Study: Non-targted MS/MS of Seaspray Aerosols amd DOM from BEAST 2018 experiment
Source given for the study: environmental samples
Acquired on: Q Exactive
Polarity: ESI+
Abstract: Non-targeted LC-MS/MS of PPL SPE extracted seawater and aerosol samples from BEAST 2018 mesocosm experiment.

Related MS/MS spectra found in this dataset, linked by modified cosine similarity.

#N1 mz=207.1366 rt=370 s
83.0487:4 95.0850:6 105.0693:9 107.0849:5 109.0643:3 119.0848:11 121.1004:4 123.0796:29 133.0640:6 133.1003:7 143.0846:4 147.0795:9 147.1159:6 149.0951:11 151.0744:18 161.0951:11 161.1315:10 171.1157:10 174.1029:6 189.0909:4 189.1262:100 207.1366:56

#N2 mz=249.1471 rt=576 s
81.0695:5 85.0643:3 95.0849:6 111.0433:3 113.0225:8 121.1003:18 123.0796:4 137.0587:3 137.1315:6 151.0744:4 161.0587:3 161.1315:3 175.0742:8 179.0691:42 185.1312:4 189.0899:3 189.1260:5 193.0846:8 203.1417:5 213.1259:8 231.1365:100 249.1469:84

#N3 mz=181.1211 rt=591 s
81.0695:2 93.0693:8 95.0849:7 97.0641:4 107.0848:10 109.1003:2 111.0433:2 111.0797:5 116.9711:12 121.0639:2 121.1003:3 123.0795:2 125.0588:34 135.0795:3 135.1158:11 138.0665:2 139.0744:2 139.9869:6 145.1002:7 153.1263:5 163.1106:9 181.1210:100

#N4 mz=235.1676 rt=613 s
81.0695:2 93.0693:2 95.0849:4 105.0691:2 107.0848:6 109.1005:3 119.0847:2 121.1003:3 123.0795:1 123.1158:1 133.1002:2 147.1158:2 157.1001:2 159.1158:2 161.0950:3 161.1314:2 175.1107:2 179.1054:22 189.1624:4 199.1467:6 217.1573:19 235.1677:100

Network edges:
N4 - N1: 28.0310 (+C2H4)
N4 - N3: 54.0465 (+C4H6)
N2 - N4: 13.9795 (+O -H2)

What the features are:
N4: Main product ions: 217.1573 C15H21O+, 179.1054 C11H15O2+. Best structure, with high confidence: Valerenic acid, CC(=CC1CCC(C)C2CCC(C)=C12)C(=O)O (C15H22O2, [M+H]+). Estimated probability 1.00.
N1: Assigned ions: 189.1262 C13H17O+, 123.0796 C8H11O+. Composition C13H19O2+; not identified further. Estimated probability 1.00.
N3: Ion C11H17O2+, likely [M+H]+ of C11H16O2; structure open.
N2: Ion C15H21O3+, likely [M+H]+ of C15H20O3; structure open.
